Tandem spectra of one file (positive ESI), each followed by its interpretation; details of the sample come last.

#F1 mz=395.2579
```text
{"mz": 255.2112, "i": 100} C19H27+ loss of C7H8O3
{"mz": 395.2553, "i": 34} C26H35O3+ (precursor)
{"mz": 161.1329, "i": 27} C12H17+
{"mz": 147.1174, "i": 15} C11H15+
{"mz": 81.0703, "i": 14} C6H9+
{"mz": 135.1169, "i": 13} C10H15+
{"mz": 173.1326, "i": 13} C13H17+
{"mz": 105.0702, "i": 13} C8H9+
{"mz": 175.1484, "i": 12} C13H19+
{"mz": 145.1012, "i": 12} C11H13+
{"mz": 159.1171, "i": 8} C12H15+
{"mz": 256.2160, "i": 6}
{"mz": 149.1327, "i": 6} C11H17+
{"mz": 377.2466, "i": 6} C26H33O2+ loss of H2O
{"mz": 107.0859, "i": 6} C8H11+
{"mz": 141.0550, "i": 5} C7H9O3+
{"mz": 121.1016, "i": 5} C9H13+
{"mz": 119.0856, "i": 5} C9H11+
{"mz": 109.1016, "i": 5} C8H13+
{"mz": 390.7265, "i": 4}
{"mz": 141.8657, "i": 4}
{"mz": 187.1486, "i": 4}
```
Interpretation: The ion is best explained as C26H35O3+. Retention 4.9 min.

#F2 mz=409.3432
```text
{"mz": 84.0810, "i": 100} C5H10N+
{"mz": 409.3449, "i": 26} C24H45N2O3+ (precursor)
{"mz": 130.0864, "i": 18} C6H12NO2+
{"mz": 351.2505, "i": 8}
{"mz": 147.1131, "i": 8} C6H15N2O2+
{"mz": 81.0707, "i": 5} C6H9+
{"mz": 403.6643, "i": 4}
{"mz": 95.0852, "i": 4}
{"mz": 89.0950, "i": 4}
{"mz": 167.8076, "i": 4}
{"mz": 56.9925, "i": 3}
```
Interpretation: Ion C24H45N2O3+, likely [M+H]+ of C24H44N2O3; structure open. Class: Carboxylic acids and derivatives. Retention 5.9 min.

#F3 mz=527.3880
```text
{"mz": 75.0267, "i": 100} C3H7S+
{"mz": 446.3099, "i": 31} C27H44NO2S+ loss of C2H11NO2
{"mz": 428.2976, "i": 16} C27H42NOS+ loss of C2H13NO3
{"mz": 92.0531, "i": 12} C3H10NS+
{"mz": 434.3317, "i": 9} C23H48NO4S+ loss of C6H7N
```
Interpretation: Ion formula C29H55N2O4S+; adduct and structure open. Retention 4.7 min.
Candidates, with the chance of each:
0.30 CCC1C(O)C2C3CCC(C(C)CCOC(=O)NCCSC)C3(C)CCC2C2(C)CCC(O)CC12 as [M+NH4]+
0.03 CCCCCCCCCCCCCCCCCCOCC(CSCCOCCO)Oc1ccncn1 as [M+H]+
0.67 not listed

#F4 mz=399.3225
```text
{"mz": 70.0655, "i": 100} C4H8N+
{"mz": 363.3017, "i": 80} C22H39N2O2+ loss of 2 H2O
{"mz": 381.3123, "i": 38} C22H41N2O3+ loss of H2O
{"mz": 81.0703, "i": 25} C6H9+
{"mz": 95.0856, "i": 22} C7H11+
{"mz": 316.2638, "i": 13} C21H34NO+ loss of CH9NO3
{"mz": 67.0548, "i": 11} C5H7+
{"mz": 58.0656, "i": 11} C3H8N+
{"mz": 121.1010, "i": 10} C9H13+
{"mz": 107.0853, "i": 10} C8H11+
{"mz": 133.1016, "i": 10} C10H13+
{"mz": 189.1274, "i": 9} C13H17O+
{"mz": 109.1012, "i": 9} C8H13+
{"mz": 334.2775, "i": 8}
{"mz": 147.1163, "i": 8} C11H15+
{"mz": 161.1330, "i": 7} C12H17+
{"mz": 159.1171, "i": 7} C12H15+
{"mz": 149.1326, "i": 7} C11H17+
{"mz": 87.0918, "i": 6} C4H11N2+
{"mz": 173.1321, "i": 6} C13H17+
{"mz": 325.6566, "i": 6}
{"mz": 75.9822, "i": 5}
```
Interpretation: Ion C22H43N2O4+, likely [M+H]+ of C22H42N2O4; structure open. Retention 4.5 min.

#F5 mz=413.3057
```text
{"mz": 413.3063, "i": 100} C27H41O3+ (precursor)
{"mz": 255.2108, "i": 37} C19H27+ loss of C8H14O3
{"mz": 95.0857, "i": 35} C7H11+
{"mz": 161.1327, "i": 32} C12H17+
{"mz": 113.0962, "i": 31}
{"mz": 147.1167, "i": 29} C11H15+
{"mz": 145.1013, "i": 28} C11H13+
{"mz": 215.1799, "i": 26} C16H23+ loss of C11H18O3
{"mz": 119.0855, "i": 26} C9H11+
{"mz": 81.0701, "i": 25}
{"mz": 121.1013, "i": 24} C9H13+
{"mz": 107.0856, "i": 23} C8H11+
{"mz": 109.1013, "i": 23} C8H13+
{"mz": 135.1168, "i": 21} C10H15+
{"mz": 159.1171, "i": 20} C12H15+
{"mz": 187.1484, "i": 20} C14H19+
{"mz": 105.0700, "i": 20} C8H9+
{"mz": 133.1012, "i": 20} C10H13+
{"mz": 201.1634, "i": 19} C15H21+
{"mz": 241.1960, "i": 17} C18H25+ loss of C9H16O3
{"mz": 203.1799, "i": 17} C15H23+
{"mz": 227.1789, "i": 16} C17H23+ loss of C10H18O3
```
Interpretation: Level 3: related to the [M+H-2H2O]+ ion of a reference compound, CC(CCC(O)C(C)C(=O)O)C1CCC2C3C(O)CC4CC(O)CCC4(C)C3CCC12C, with -H2 (-2.0157 Da). That gives C27H41O3+. Treat the relationship as a lead only. Retention 6.0 min.

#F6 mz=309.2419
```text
{"mz": 277.2161, "i": 100} C18H29O2+ loss of CH4O
{"mz": 121.1014, "i": 81} C9H13+ loss of C10H20O3
{"mz": 135.1169, "i": 68} C10H15+ loss of C9H18O3
{"mz": 309.2418, "i": 54} C19H33O3+ (precursor)
{"mz": 81.0701, "i": 47} C6H9+
{"mz": 95.0856, "i": 36} C7H11+
{"mz": 133.1014, "i": 35} C10H13+ loss of C9H20O3
{"mz": 107.0858, "i": 34} C8H11+
{"mz": 67.0546, "i": 30} C5H7+
{"mz": 151.1120, "i": 30} C10H15O+ loss of C9H18O2
{"mz": 93.0701, "i": 30} C7H9+
{"mz": 149.1325, "i": 25} C11H17+ loss of C8H16O3
{"mz": 259.2060, "i": 20} C18H27O+ loss of CH6O2
{"mz": 241.1950, "i": 19}
{"mz": 79.0546, "i": 19} C6H7+
{"mz": 163.1118, "i": 19} C11H15O+ loss of C8H18O2
{"mz": 69.0703, "i": 17} C5H9+
{"mz": 97.1014, "i": 17} C7H13+
{"mz": 147.1171, "i": 17} C11H15+ loss of C8H18O3
{"mz": 83.0859, "i": 16} C6H11+
{"mz": 109.1012, "i": 16} C8H13+
{"mz": 165.1277, "i": 14} C11H17O+ loss of C8H16O2
```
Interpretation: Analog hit: FA 18:1;O methyl ester | [M+H-H2O]+ | delta +13.9793 | +O -H2. Ion formula C19H33O3+. The link is tentative. Retention 5.8 min.

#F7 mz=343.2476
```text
{"mz": 293.2112, "i": 100} C18H29O3+ loss of CH6O2
{"mz": 275.2009, "i": 50} C18H27O2+ loss of CH8O3
{"mz": 95.0856, "i": 27} C7H11+
{"mz": 81.0703, "i": 23} C6H9+
{"mz": 109.1012, "i": 23} C8H13+
{"mz": 121.1013, "i": 21} C9H13+
{"mz": 153.0916, "i": 21} C9H13O2+ loss of C10H22O3
{"mz": 107.0855, "i": 12} C8H11+
{"mz": 139.1122, "i": 12} C9H15O+
{"mz": 167.1073, "i": 11} C10H15O2+ loss of C9H20O3
{"mz": 147.1170, "i": 11} C11H15+ loss of C8H20O5
{"mz": 325.2378, "i": 10} C19H33O4+ loss of H2O
{"mz": 69.0704, "i": 8} C5H9+
{"mz": 247.2047, "i": 8}
{"mz": 125.0962, "i": 8} C8H13O+
{"mz": 217.1429, "i": 8} C11H21O4+ loss of C8H14O
{"mz": 265.2174, "i": 8} C17H29O2+ loss of C2H6O3
{"mz": 133.1011, "i": 7} C10H13+
{"mz": 83.0860, "i": 7} C6H11+
{"mz": 67.0546, "i": 7} C5H7+
{"mz": 73.9051, "i": 7}
{"mz": 322.6916, "i": 7}
```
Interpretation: Ion C19H35O5+, likely [M+H]+ of C19H34O5; structure open. Retention 6.0 min.

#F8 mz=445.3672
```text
{"mz": 165.0914, "i": 100} C10H13O2+
{"mz": 91.0576, "i": 20}
{"mz": 151.0758, "i": 17} C9H11O2+
{"mz": 191.1064, "i": 17} C12H15O2+
{"mz": 90.9768, "i": 10}
{"mz": 205.1227, "i": 10} C13H17O2+
{"mz": 177.0909, "i": 8} C11H13O2+
{"mz": 81.0703, "i": 7} C6H9+
{"mz": 416.1624, "i": 6}
{"mz": 83.0861, "i": 5} C6H11+
{"mz": 73.0473, "i": 5}
{"mz": 212.7538, "i": 5}
{"mz": 86.9395, "i": 4}
{"mz": 134.9623, "i": 4}
{"mz": 359.0315, "i": 4}
{"mz": 182.8531, "i": 4}
{"mz": 151.9746, "i": 4}
```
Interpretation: Ion formula C29H49O3+; adduct and structure open. Class: Prenol lipids. Retention 8.2 min.

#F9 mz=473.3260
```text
{"mz": 149.0965, "i": 100} C10H13O+
{"mz": 427.3204, "i": 32}
{"mz": 187.1488, "i": 31} C14H19+
{"mz": 135.1170, "i": 28} C10H15+
{"mz": 185.1329, "i": 26} C14H17+
{"mz": 145.1014, "i": 25} C11H13+
{"mz": 95.0857, "i": 25} C7H11+
{"mz": 107.0855, "i": 25} C8H11+
{"mz": 159.1174, "i": 22} C12H15+
{"mz": 175.1483, "i": 22} C13H19+
{"mz": 161.1328, "i": 21} C12H17+
{"mz": 173.1326, "i": 21} C13H17+
{"mz": 233.1540, "i": 20} C15H21O2+
{"mz": 119.0857, "i": 20} C9H11+
{"mz": 199.1480, "i": 20} C15H19+
{"mz": 201.1643, "i": 20} C15H21+
{"mz": 133.1016, "i": 18} C10H13+
{"mz": 109.1012, "i": 17} C8H13+
{"mz": 191.1431, "i": 17} C13H19O+
{"mz": 473.3238, "i": 17} C29H45O5+ (precursor)
{"mz": 147.1172, "i": 17} C11H15+
{"mz": 217.1589, "i": 16} C15H21O+
```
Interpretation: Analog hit: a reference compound | C=C(C)C1CCC2(C(=O)O)CCC3(C)C(CCC4C5(C)CCC(=O)C(C)(C)C5C(O)CC43C)C12 | [M+H]+ | delta +1.9793 | +O -CH2. That gives C29H44O5 ([M+H]+). The link is tentative. Retention 4.9 min.

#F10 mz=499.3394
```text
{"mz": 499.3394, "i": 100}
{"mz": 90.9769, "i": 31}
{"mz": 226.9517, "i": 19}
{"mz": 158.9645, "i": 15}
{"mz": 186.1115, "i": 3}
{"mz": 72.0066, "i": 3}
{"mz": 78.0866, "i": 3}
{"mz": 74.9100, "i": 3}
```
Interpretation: No confident match or formula. Retention 7.9 min.

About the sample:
Species: Rattus norvegicus
Mass spectrometer: Q Exactive
Preparation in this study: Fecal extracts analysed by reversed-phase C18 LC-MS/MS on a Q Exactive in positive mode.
Material: feces
Treatment: prebiotic diet
Project: ONR Primary - Rat - fecal
Tags: ONR, Stool, metabolomics, sleep, GNPS
Accession: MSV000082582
